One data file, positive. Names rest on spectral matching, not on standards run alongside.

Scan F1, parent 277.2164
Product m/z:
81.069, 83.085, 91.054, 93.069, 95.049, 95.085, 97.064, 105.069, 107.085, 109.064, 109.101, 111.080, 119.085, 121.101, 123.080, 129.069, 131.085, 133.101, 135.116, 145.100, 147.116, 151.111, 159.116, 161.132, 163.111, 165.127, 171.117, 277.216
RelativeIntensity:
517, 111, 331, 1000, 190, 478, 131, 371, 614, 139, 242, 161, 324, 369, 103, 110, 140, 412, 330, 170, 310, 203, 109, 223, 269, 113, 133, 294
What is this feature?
Composition C18H29O2+; not identified further. It comes off at 716 s.
Peaks: 81.069 C6H9+; 83.085 C6H11+; 91.054 C7H7+; 93.069 C7H9+; 95.049 C6H7O+; 95.085 C7H11+; 97.064 C6H9O+; 105.069 C8H9+; 107.085 C8H11+; 109.064 C7H9O+; 109.101 C8H13+; 111.080 C7H11O+; 119.085 C9H11+; 121.101 C9H13+; 123.080 C8H11O+; 129.069 C10H9+; 131.085 C10H11+; 133.101 C10H13+; 135.116 C10H15+; 145.100 C11H13+; 147.116 C11H15+; 151.111 C10H15O+; 159.116 C12H15+; 161.132 C12H17+; 163.111 C11H15O+; 165.127 C11H17O+; 277.216 C18H29O2+ precursor

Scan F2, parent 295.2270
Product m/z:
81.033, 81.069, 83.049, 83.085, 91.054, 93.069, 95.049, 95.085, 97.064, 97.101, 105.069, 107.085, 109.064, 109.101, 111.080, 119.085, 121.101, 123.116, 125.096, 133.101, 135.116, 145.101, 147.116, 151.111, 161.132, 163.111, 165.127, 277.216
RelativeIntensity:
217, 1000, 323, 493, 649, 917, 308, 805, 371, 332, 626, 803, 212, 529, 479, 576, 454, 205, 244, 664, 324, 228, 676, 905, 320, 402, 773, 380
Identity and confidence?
Composition C18H31O3+; not identified further. It comes off at 716 s.
Peaks: 81.033 C5H5O+; 81.069 C6H9+; 83.049 C5H7O+; 83.085 C6H11+; 91.054 C7H7+; 93.069 C7H9+; 95.049 C6H7O+; 95.085 C7H11+; 97.064 C6H9O+; 97.101 C7H13+; 105.069 C8H9+; 107.085 C8H11+; 109.064 C7H9O+; 109.101 C8H13+; 111.080 C7H11O+; 119.085 C9H11+; 121.101 C9H13+; 123.116 C9H15+; 125.096 C8H13O+; 133.101 C10H13+; 135.116 C10H15+; 145.101 C11H13+; 147.116 C11H15+; 151.111 C10H15O+; 161.132 C12H17+; 163.111 C11H15O+; 165.127 C11H17O+

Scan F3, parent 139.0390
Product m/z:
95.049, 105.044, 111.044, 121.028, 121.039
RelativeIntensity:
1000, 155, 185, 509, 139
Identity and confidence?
C7H7O3+; most likely C7H6O3 as [M+H]+. No structure assigned. It comes off at 719 s.
Peaks: 95.049 C6H7O+ (loss of CO2); 111.044 C6H7O2+ (loss of CO); 121.028 C7H5O2+ (loss of H2O)
Candidates for C7H6O3 [M+H]+, with the chance of each: 4-Hydroxybenzoic acid, O=C(O)c1ccc(O)cc1 (0.23); 3-hydroxybenzoic acid, O=C(O)c1cccc(O)c1 (0.12); Salicylic acid, O=C(O)c1ccccc1O (0.03); other (0.62)

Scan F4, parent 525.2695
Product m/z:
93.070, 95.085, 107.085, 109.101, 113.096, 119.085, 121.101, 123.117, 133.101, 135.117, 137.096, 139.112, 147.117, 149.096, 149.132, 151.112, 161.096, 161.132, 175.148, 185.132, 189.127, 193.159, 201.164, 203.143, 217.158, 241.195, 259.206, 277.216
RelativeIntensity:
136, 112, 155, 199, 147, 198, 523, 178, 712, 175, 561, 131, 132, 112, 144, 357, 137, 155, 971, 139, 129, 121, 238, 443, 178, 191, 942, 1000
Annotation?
Composition C27H41O10+; not identified further. It comes off at 721 s.
Peaks: 93.070 C7H9+; 95.085 C7H11+; 107.085 C8H11+; 109.101 C8H13+; 113.096 C7H13O+; 119.085 C9H11+; 121.101 C9H13+; 123.117 C9H15+; 133.101 C10H13+; 135.117 C10H15+; 137.096 C9H13O+; 139.112 C9H15O+; 147.117 C11H15+; 149.096 C10H13O+; 149.132 C11H17+; 151.112 C10H15O+; 161.096 C11H13O+; 161.132 C12H17+; 175.148 C13H19+; 185.132 C14H17+; 189.127 C13H17O+; 193.159 C13H21O+; 201.164 C15H21+; 203.143 C14H19O+; 217.158 C15H21O+; 241.195 C18H25+; 259.206 C18H27O+; 277.216 C18H29O2+

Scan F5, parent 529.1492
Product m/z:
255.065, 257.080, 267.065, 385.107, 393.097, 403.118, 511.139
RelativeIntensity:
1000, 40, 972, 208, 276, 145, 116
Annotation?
C30H25O9+; most likely C30H24O9 as [M+H]+. No structure assigned. It comes off at 724 s.
Peaks: 255.065 C15H11O4+; 257.080 C15H13O4+; 267.065 C16H11O4+
Candidates for C30H24O9 [M+H]+, with the chance of each: Mahuannin D, Oc1ccc(C2Oc3c(c(O)cc4c3C3CC(c5ccc(O)cc5)(Oc5cc(O)cc(O)c53)O4)CC2O)cc1 (0.26); Oc1ccc(C2Oc3c(cc(O)c4c3C3CC(c5ccc(O)cc5)(Oc5cc(O)cc(O)c53)O4)CC2O)cc1 (in silico) (0.06); other (0.68)

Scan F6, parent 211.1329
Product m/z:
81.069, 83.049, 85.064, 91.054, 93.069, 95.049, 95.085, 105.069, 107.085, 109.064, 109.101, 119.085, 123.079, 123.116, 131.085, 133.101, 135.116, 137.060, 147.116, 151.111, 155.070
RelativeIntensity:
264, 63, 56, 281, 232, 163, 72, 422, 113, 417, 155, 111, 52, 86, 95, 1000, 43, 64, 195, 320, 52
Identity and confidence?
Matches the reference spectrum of Jasmonic acid. Formula C12H18O3, ion [M+H]+, structure CCC=CCC1C(=O)CCC1CC(=O)O. It comes off at 727 s.
Peaks: 81.069 C6H9+; 83.049 C5H7O+; 85.064 C5H9O+; 91.054 C7H7+; 93.069 C7H9+; 95.049 C6H7O+; 95.085 C7H11+; 105.069 C8H9+; 107.085 C8H11+; 109.064 C7H9O+; 109.101 C8H13+; 119.085 C9H11+ (loss of C3H8O3); 123.079 C8H11O+ (loss of C4H8O2); 123.116 C9H15+ (loss of C3H4O3); 131.085 C10H11+ (loss of C2H8O3); 133.101 C10H13+ (loss of C2H6O3); 137.060 C8H9O2+ (loss of C4H10O); 147.116 C11H15+ (loss of CH2O2 + H2O); 151.111 C10H15O+ (*C1CCC(=O)C1CC=CCC); 155.070 C8H11O3+ (*CC1C(=O)CCC1CC(=O)O)

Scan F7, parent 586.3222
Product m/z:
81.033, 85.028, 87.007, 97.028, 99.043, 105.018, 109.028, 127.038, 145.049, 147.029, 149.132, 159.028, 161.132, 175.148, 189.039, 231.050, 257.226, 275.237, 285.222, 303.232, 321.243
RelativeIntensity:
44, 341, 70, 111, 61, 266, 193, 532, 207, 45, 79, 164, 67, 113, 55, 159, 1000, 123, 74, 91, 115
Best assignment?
C29H48NO11+; most likely C29H44O11 as [M+NH4]+. No structure assigned. It comes off at 732 s.
Peaks: 81.033 C5H5O+; 85.028 C4H5O2+; 87.007 C3H3O3+; 97.028 C5H5O2+; 99.043 C5H7O2+; 105.018 C3H5O4+; 109.028 C6H5O2+; 127.038 C6H7O3+; 145.049 C6H9O4+; 147.029 C5H7O5+; 149.132 C11H17+; 159.028 C6H7O5+; 161.132 C12H17+; 175.148 C13H19+; 189.039 C7H9O6+; 231.050 C9H11O7+; 257.226 C19H29+; 303.232 C20H31O2+

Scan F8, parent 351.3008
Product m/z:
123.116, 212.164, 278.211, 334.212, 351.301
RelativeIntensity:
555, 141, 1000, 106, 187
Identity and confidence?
C21H39N2O2+; most likely C21H38N2O2 as [M+H]+. No structure assigned. It comes off at 732 s.
Peaks: 123.116 C9H15+; 212.164 C12H22NO2+; 278.211 C17H28NO2+ (loss of C4H11N); 351.301 C21H39N2O2+ precursor
Candidates for C21H38N2O2 [M+H]+, with the chance of each: CCCCCCCCC1CC(=O)N(C2CC(C)(C)NC(C)(C)C2)C1=O (0.23); CCC1C(=O)N(C2CC(C)(C)NC(C)(C)C2)C(=O)C1C(C)(CC)CC (0.05); CCC(C)(C)CC1C(=O)N(C2CC(C)(C)NC(C)(C)C2)C(=O)C1(C)C (0.04); other (0.68)

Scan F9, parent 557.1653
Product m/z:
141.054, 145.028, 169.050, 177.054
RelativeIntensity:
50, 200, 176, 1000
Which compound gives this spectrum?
Composition C28H29O12+; not identified further. It comes off at 744 s.
Peaks: 141.054 C7H9O3+; 145.028 C9H5O2+; 169.050 C8H9O4+; 177.054 C10H9O3+

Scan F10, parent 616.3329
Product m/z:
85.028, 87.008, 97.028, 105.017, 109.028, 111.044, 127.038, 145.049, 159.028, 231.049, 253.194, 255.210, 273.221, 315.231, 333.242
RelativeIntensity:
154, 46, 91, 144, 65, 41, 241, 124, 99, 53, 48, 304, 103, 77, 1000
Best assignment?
C30H50NO12+; most likely C30H46O12 as [M+NH4]+. No structure assigned. It comes off at 748 s.
Peaks: 85.028 C4H5O2+; 87.008 C3H3O3+; 97.028 C5H5O2+; 105.017 C3H5O4+; 109.028 C6H5O2+; 111.044 C6H7O2+; 127.038 C6H7O3+; 145.049 C6H9O4+; 159.028 C6H7O5+; 231.049 C9H11O7+; 253.194 C19H25+; 255.210 C19H27+; 315.231 C21H31O2+; 333.242 C21H33O3+

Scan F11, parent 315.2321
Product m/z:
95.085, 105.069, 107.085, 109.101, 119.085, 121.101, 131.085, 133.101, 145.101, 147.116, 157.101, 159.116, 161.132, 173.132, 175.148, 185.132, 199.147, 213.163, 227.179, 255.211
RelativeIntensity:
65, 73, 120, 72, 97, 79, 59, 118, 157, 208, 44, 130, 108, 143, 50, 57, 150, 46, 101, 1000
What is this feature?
Composition C21H31O2+; not identified further. It comes off at 748 s.
Peaks: 95.085 C7H11+; 105.069 C8H9+; 107.085 C8H11+; 109.101 C8H13+; 119.085 C9H11+; 121.101 C9H13+; 131.085 C10H11+; 133.101 C10H13+; 145.101 C11H13+; 147.116 C11H15+; 157.101 C12H13+; 159.116 C12H15+; 161.132 C12H17+; 173.132 C13H17+; 175.148 C13H19+; 185.132 C14H17+; 199.147 C15H19+; 213.163 C16H21+; 227.179 C17H23+ (loss of C4H8O2); 255.211 C19H27+ (loss of C2H4O2)

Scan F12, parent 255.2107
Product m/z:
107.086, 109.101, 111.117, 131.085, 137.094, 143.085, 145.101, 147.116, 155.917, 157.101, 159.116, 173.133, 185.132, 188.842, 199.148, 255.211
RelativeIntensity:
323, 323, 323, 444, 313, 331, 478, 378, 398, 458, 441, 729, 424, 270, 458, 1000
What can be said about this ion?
Composition C19H27+; not identified further. It comes off at 748 s.
Peaks: 107.086 C8H11+; 109.101 C8H13+; 111.117 C8H15+; 131.085 C10H11+; 143.085 C11H11+; 145.101 C11H13+; 147.116 C11H15+; 157.101 C12H13+ (loss of C7H14); 159.116 C12H15+ (loss of C7H12); 173.133 C13H17+ (loss of C6H10); 185.132 C14H17+ (loss of C5H10); 199.148 C15H19+ (loss of C4H8); 255.211 C19H27+ precursor
Candidates, with the chance of each: 18-Norabieta-8,11,13-trien-4-ol, CC(C)c1ccc2c(c1)CCC1C(C)(O)CCCC21C as [M+H-H2O]+ (0.16); C=C1CCCC2(C)c3ccc(C(C)C)cc3CCC12 as [M+H]+ (0.07); C=C(C)C=CC=C(C)C=CC1=C(C)C(O)CCC1(C)C as [M+H-H2O]+ (0.06); CC(C=CC1=C(C)CCCC1(C)C)=CC=CC=CCO as [M+H-H2O]+ (0.05); CC(C=CC=CC=CC1=C(C)CCCC1(C)C)=CCO as [M+H-H2O]+ (0.05); other (0.61)

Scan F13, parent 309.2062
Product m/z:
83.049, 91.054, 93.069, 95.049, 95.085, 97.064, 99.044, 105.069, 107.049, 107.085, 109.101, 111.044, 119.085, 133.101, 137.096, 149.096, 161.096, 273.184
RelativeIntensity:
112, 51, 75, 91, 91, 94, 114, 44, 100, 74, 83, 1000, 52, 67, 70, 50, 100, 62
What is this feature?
Composition C18H29O4+; not identified further. It comes off at 749 s.
Peaks: 83.049 C5H7O+; 91.054 C7H7+; 93.069 C7H9+; 95.049 C6H7O+; 95.085 C7H11+; 97.064 C6H9O+; 99.044 C5H7O2+; 105.069 C8H9+; 107.049 C7H7O+; 107.085 C8H11+; 109.101 C8H13+; 111.044 C6H7O2+; 119.085 C9H11+; 133.101 C10H13+; 137.096 C9H13O+; 149.096 C10H13O+; 161.096 C11H13O+; 273.184 C18H25O2+ (loss of 2 H2O)

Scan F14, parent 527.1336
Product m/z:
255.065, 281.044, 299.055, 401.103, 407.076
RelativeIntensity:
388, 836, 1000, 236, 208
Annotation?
C30H23O9+; most likely C30H22O9 as [M+H]+. No structure assigned. It comes off at 755 s.
Peaks: 255.065 C15H11O4+; 281.044 C16H9O5+; 299.055 C16H11O6+
Candidates for C30H22O9 [M+H]+, with the chance of each: Daphnodorin A, O=C(c1c(O)cc(O)cc1O)c1c(-c2ccc(O)cc2)oc2cc(O)c3c(c12)OC(c1ccc(O)cc1)CC3 (0.48); other (0.52)

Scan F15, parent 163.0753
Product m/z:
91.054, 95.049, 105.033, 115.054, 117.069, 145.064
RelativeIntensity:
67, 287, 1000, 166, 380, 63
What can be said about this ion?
Composition C10H11O2+; not identified further. It comes off at 763 s.
Peaks: 91.054 C7H7+ (loss of C3H4O2); 95.049 C6H7O+ (loss of C4H4O); 105.033 C7H5O+ (loss of C3H6O); 115.054 C9H7+ (loss of CH4O2); 117.069 C9H9+ (loss of CH2O2); 145.064 C10H9O+ (loss of H2O)
Candidates for C10H10O2 [M+H]+, with the chance of each: Allyl benzoate, C=CCOC(=O)c1ccccc1 (0.48); Benzoylacetone, CC(=O)CC(=O)c1ccccc1 (0.17); other (0.35)

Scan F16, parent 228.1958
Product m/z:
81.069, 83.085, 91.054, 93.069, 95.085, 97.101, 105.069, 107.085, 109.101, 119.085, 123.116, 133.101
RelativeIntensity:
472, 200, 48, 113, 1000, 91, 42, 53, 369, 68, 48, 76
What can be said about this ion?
Composition C13H26NO2+; not identified further. It comes off at 777 s.
Peaks: 81.069 C6H9+; 83.085 C6H11+; 91.054 C7H7+; 93.069 C7H9+; 95.085 C7H11+; 97.101 C7H13+; 105.069 C8H9+; 107.085 C8H11+; 109.101 C8H13+; 119.085 C9H11+; 123.116 C9H15+; 133.101 C10H13+ (loss of C3H13NO2)

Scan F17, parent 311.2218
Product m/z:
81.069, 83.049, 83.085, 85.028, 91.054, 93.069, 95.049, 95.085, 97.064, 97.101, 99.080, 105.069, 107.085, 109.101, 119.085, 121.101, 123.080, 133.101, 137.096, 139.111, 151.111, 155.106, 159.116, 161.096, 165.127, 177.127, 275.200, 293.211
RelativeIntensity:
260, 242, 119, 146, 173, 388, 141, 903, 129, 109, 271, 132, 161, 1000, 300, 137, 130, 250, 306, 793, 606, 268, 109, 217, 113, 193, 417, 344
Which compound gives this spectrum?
Composition C18H31O4+; not identified further. It comes off at 779 s.
Peaks: 81.069 C6H9+; 83.049 C5H7O+; 83.085 C6H11+; 85.028 C4H5O2+; 91.054 C7H7+; 93.069 C7H9+; 95.049 C6H7O+; 95.085 C7H11+; 97.064 C6H9O+; 97.101 C7H13+; 99.080 C6H11O+; 105.069 C8H9+; 107.085 C8H11+; 109.101 C8H13+; 119.085 C9H11+; 121.101 C9H13+; 123.080 C8H11O+; 133.101 C10H13+; 137.096 C9H13O+; 139.111 C9H15O+; 151.111 C10H15O+; 155.106 C9H15O2+; 159.116 C12H15+; 161.096 C11H13O+; 165.127 C11H17O+; 177.127 C12H17O+; 275.200 C18H27O2+ (loss of 2 H2O); 293.211 C18H29O3+ (loss of H2O)

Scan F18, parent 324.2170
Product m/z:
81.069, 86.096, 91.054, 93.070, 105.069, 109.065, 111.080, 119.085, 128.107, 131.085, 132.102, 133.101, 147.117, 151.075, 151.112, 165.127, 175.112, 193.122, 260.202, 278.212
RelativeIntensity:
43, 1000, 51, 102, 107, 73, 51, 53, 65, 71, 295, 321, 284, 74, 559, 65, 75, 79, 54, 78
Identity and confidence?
Putatively JA-L-Ile (C18H29NO4, [M+H]+): CCC=CCC1C(=O)CCC1CC(=O)NC(C(=O)O)C(C)CC Regioisomers cannot be ruled out by MS2. It comes off at 780 s.
Peaks: 81.069 C6H9+; 86.096 C5H12N+; 91.054 C7H7+; 93.070 C7H9+; 105.069 C8H9+; 109.065 C7H9O+; 111.080 C7H11O+; 119.085 C9H11+; 128.107 C7H14NO+; 131.085 C10H11+; 132.102 C6H14NO2+; 133.101 C10H13+; 147.117 C11H15+; 151.112 C10H15O+; 165.127 C11H17O+; 175.112 C12H15O+; 193.122 C12H17O2+

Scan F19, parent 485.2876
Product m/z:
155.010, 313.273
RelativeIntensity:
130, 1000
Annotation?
[M+H]+ of C22H45O9P. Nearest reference: LPG 16:0; the fit is partial. It comes off at 782 s.
Peaks: 155.010 C3H8O5P+; 313.273 C19H37O3+

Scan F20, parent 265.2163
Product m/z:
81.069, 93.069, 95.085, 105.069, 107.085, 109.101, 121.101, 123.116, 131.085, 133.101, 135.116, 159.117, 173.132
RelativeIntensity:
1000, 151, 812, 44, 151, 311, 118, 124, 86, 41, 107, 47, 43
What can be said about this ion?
Composition C17H29O2+; not identified further. It comes off at 789 s.
Peaks: 81.069 C6H9+; 93.069 C7H9+; 95.085 C7H11+; 105.069 C8H9+; 107.085 C8H11+; 109.101 C8H13+; 121.101 C9H13+; 123.116 C9H15+; 131.085 C10H11+; 133.101 C10H13+; 135.116 C10H15+

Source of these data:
Acquired on: Orbitrap Fusion
Study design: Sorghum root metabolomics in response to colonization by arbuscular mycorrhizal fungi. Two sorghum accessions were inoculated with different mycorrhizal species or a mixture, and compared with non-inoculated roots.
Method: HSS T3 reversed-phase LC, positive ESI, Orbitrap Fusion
Run type: pooled QC
Title: Sorghum Root Metabolomics
Accession: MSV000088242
